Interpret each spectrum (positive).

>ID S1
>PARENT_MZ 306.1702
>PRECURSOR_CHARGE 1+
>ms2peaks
81.070 | 59 [C6H9+]
93.070 | 126 [C7H9+]
105.070 | 109 [C8H9+]
107.086 | 38
119.049 | 52 [C8H7O+]
121.065 | 35
143.086 | 60 [C11H11+]
147.044 | 91 [C9H7O2+]
151.076 | 91 [C9H11O2+]
155.086 | 37
157.101 | 47 [C12H13+]
197.133 | 222 [C15H17+]
199.148 | 41 [C15H19+]
207.117 | 167 [C16H15+ (CH9NO4 lost)]
215.143 | 93 [C15H19O+ (C2H5NO3 lost)]
219.175 | 162 [C15H23O+ (C2HNO3 lost)]
225.128 | 573 [C16H17O+ (CH7NO3 lost)]
243.138 | 368 [C16H19O2+ (CH5NO2 lost)]
253.122 | 82 [C17H17O2+ (2 H2O + NH3 lost)]
271.133 | 828 [C17H19O3+ (H2O + NH3 lost)]
289.143 | 999 [C17H21O4+ (NH3 lost)]
306.170 | 94 [C17H24NO4+ (precursor)]
END
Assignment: Ion C17H24NO4+, likely [M+NH4]+ of C17H20O4; structure open. Eluted at 440 s.

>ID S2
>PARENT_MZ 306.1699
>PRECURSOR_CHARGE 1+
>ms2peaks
81.071 | 65
93.070 | 97 [C7H9+]
105.070 | 71 [C8H9+]
143.086 | 58 [C11H11+]
147.044 | 36
151.076 | 78 [C9H11O2+]
157.101 | 35
197.133 | 82 [C15H17+]
199.148 | 54 [C15H19+]
207.117 | 85 [C16H15+ (CH9NO4 lost)]
215.144 | 77 [C15H19O+ (C2H5NO3 lost)]
225.128 | 379 [C16H17O+ (CH7NO3 lost)]
243.138 | 323 [C16H19O2+ (CH5NO2 lost)]
271.133 | 272 [C17H19O3+ (H2O + NH3 lost)]
289.144 | 999 [C17H21O4+ (NH3 lost)]
306.169 | 54 [C17H24NO4+ (precursor)]
END
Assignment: Ion C17H24NO4+, likely [M+NH4]+ of C17H20O4; structure open. Eluted at 433 s.

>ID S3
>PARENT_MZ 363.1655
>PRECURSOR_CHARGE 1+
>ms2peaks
115.075 | 999 [C6H11O2+]
129.018 | 375 [C5H5O4+]
139.003 | 47
147.029 | 32
157.013 | 104 [C6H5O5+]
183.065 | 94 [C9H11O4+]
185.081 | 114 [C9H13O4+]
END
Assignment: Ion formula C16H27O9+; adduct and structure open. Eluted at 426 s.

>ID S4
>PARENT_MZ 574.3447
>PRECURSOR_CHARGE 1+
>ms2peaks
81.070 | 99 [C6H9+]
83.049 | 32
87.044 | 451 [C4H7O2+]
89.060 | 362 [C4H9O2+]
99.044 | 345 [C5H7O2+]
99.081 | 163 [C6H11O+]
103.076 | 47 [C5H11O2+]
115.075 | 40
117.055 | 999 [C5H9O3+]
117.091 | 135 [C6H13O2+]
127.076 | 37
131.071 | 235 [C6H11O3+]
133.086 | 171
143.107 | 106 [C8H15O2+]
161.081 | 102 [C7H13O4+]
175.097 | 59 [C8H15O4+]
175.134 | 56 [C9H19O3+]
177.113 | 36
185.118 | 34
187.133 | 122 [C10H19O3+]
447.349 | 49
END
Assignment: Ion C25H52NO13+, likely [M+NH4]+ of C25H48O13; structure open. Eluted at 439 s.
Structure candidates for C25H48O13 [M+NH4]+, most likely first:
- C=COCCOCCOCCOCCOCCOCCOCCOCCOCCOCCOCCC(=O)O (14%)
- none of these (86%)

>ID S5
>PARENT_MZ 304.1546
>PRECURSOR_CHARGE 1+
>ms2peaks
147.044 | 635 [C9H7O2+]
149.060 | 121 [C9H9O2+]
173.060 | 54 [C11H9O2+]
175.016 | 78
195.117 | 42 [C15H15+]
197.096 | 49 [C14H13O+]
197.133 | 134 [C15H17+]
208.088 | 59
223.112 | 999 [C16H15O+ (CH7NO3 lost)]
225.128 | 45 [C16H17O+ (CH5NO3 lost)]
231.078 | 64
241.123 | 484 [C16H17O2+ (CH5NO2 lost)]
251.107 | 66 [C17H15O2+ (2 H2O + NH3 lost)]
269.117 | 795 [C17H17O3+ (H2O + NH3 lost)]
287.128 | 876 [C17H19O4+ (NH3 lost)]
304.154 | 59 [C17H22NO4+ (precursor)]
END
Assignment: Ion C17H22NO4+, likely [M+NH4]+ of C17H18O4; structure open. Eluted at 456 s.

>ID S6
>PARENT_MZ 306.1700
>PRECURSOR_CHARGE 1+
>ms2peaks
81.070 | 67 [C6H9+]
93.070 | 118 [C7H9+]
105.070 | 150 [C8H9+]
107.086 | 67 [C8H11+]
119.049 | 66 [C8H7O+]
133.101 | 104
151.076 | 123 [C9H11O2+]
151.112 | 68 [C10H15O+]
161.096 | 67 [C11H13O+]
179.107 | 159 [C11H15O2+]
197.133 | 127 [C15H17+]
203.127 | 81 [C10H19O4+]
207.101 | 87
207.119 | 130
211.133 | 114 [C12H19O3+ (C5H5NO lost)]
225.131 | 422
227.134 | 66
239.128 | 152 [C13H19O4+ (C4H5N lost)]
243.138 | 314 [C16H19O2+ (CH5NO2 lost)]
271.133 | 534 [C17H19O3+ (H2O + NH3 lost)]
289.143 | 999 [C17H21O4+ (NH3 lost)]
306.173 | 191 [C17H24NO4+ (precursor)]
END
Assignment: Ion C17H24NO4+, likely [M+NH4]+ of C17H20O4; structure open. Eluted at 446 s.

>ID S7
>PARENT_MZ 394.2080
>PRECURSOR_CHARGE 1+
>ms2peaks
83.049 | 94 [C5H7O+]
97.065 | 54 [C6H9O+]
111.044 | 548 [C6H7O2+]
115.076 | 174 [C6H11O2+]
123.081 | 39
129.055 | 218 [C6H9O3+]
143.071 | 196 [C7H11O3+]
161.081 | 110 [C7H13O4+]
185.081 | 128 [C9H13O4+]
217.108 | 999 [C10H17O5+]
359.173 | 190
377.156 | 59
377.204 | 41
END
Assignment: Ion C17H32NO9+, likely [M+NH4]+ of C17H28O9; structure open. Eluted at 436 s.

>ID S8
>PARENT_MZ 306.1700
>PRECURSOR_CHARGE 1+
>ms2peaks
81.070 | 55 [C6H9+]
93.070 | 122 [C7H9+]
105.070 | 61 [C8H9+]
107.086 | 33
119.049 | 37
121.065 | 31
143.086 | 45 [C11H11+]
147.044 | 77 [C9H7O2+]
151.075 | 92 [C9H11O2+]
197.133 | 81 [C15H17+]
199.148 | 32
207.117 | 84 [C16H15+ (CH9NO4 lost)]
215.143 | 73 [C15H19O+ (C2H5NO3 lost)]
225.128 | 346 [C16H17O+ (CH7NO3 lost)]
243.138 | 276 [C16H19O2+ (CH5NO2 lost)]
271.133 | 291 [C17H19O3+ (H2O + NH3 lost)]
289.143 | 999 [C17H21O4+ (NH3 lost)]
306.169 | 45 [C17H24NO4+ (precursor)]
END
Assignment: Ion C17H24NO4+, likely [M+NH4]+ of C17H20O4; structure open. Eluted at 428 s.

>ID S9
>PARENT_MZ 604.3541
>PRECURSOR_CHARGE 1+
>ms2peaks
81.070 | 68 [C6H9+]
87.044 | 51 [C4H7O2+]
89.060 | 93 [C4H9O2+]
99.044 | 36
99.081 | 113 [C6H11O+]
117.055 | 999 [C5H9O3+]
133.086 | 43
143.107 | 103 [C8H15O2+]
161.081 | 91 [C7H13O4+]
187.133 | 82 [C10H19O3+]
END
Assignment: Ion C26H54NO14+, likely [M+NH4]+ of C26H50O14; structure open. Eluted at 423 s.

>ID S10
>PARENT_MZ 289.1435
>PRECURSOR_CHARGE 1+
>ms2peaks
81.070 | 152 [C6H9+]
83.049 | 178 [C5H7O+]
93.070 | 373 [C7H9+]
95.086 | 117 [C7H11+]
105.070 | 172 [C8H9+]
107.086 | 145 [C8H11+]
111.044 | 227 [C6H7O2+]
129.055 | 118 [C6H9O3+]
143.071 | 628 [C7H11O3+]
149.060 | 999 [C9H9O2+]
151.076 | 651 [C9H11O2+]
161.060 | 385 [C10H9O2+]
197.133 | 245 [C15H17+ (C2H4O4 lost)]
199.149 | 115 [C15H19+ (C2H2O4 lost)]
207.118 | 109 [C16H15+ (CH6O4 lost)]
215.144 | 243 [C15H19O+ (C2H2O3 lost)]
225.128 | 555 [C16H17O+ (CH2O2 + H2O lost)]
227.143 | 110 [C16H19O+ (CH2O3 lost)]
229.123 | 113 [C15H17O2+ (C2H4O2 lost)]
243.138 | 665 [C16H19O2+ (CH2O2 lost)]
271.133 | 591 [C17H19O3+ (H2O lost)]
289.144 | 596 [C17H21O4+ (precursor)]
END
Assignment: Ion formula C17H21O4+; adduct and structure open. Eluted at 455 s.

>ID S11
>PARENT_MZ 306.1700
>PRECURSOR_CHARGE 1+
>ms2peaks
93.070 | 109 [C7H9+]
105.070 | 55 [C8H9+]
107.086 | 47 [C8H11+]
149.060 | 503 [C9H9O2+]
151.076 | 416 [C9H11O2+]
197.133 | 100 [C15H17+]
199.148 | 51 [C15H19+]
207.117 | 49 [C16H15+ (CH9NO4 lost)]
209.133 | 32
215.144 | 107 [C15H19O+ (C2H5NO3 lost)]
225.128 | 416 [C16H17O+ (CH7NO3 lost)]
243.138 | 729 [C16H19O2+ (CH5NO2 lost)]
271.133 | 890 [C17H19O3+ (H2O + NH3 lost)]
289.144 | 999 [C17H21O4+ (NH3 lost)]
306.174 | 39 [C17H24NO4+ (precursor)]
END
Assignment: Ion C17H24NO4+, likely [M+NH4]+ of C17H20O4; structure open. Eluted at 454 s.

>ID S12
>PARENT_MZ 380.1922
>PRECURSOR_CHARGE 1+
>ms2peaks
115.076 | 999 [C6H11O2+]
129.018 | 277 [C5H5O4+]
139.003 | 36
157.013 | 91 [C6H5O5+]
183.065 | 97 [C9H11O4+]
185.081 | 119 [C9H13O4+]
217.035 | 30
303.144 | 62 [C14H23O7+ (C2H7NO2 lost)]
345.164 | 36
363.180 | 33
END
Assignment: Ion C16H30NO9+, likely [M+NH4]+ of C16H26O9; structure open. Eluted at 427 s.

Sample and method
Source given for the study: environmental samples
Instrument: Q Exactive
This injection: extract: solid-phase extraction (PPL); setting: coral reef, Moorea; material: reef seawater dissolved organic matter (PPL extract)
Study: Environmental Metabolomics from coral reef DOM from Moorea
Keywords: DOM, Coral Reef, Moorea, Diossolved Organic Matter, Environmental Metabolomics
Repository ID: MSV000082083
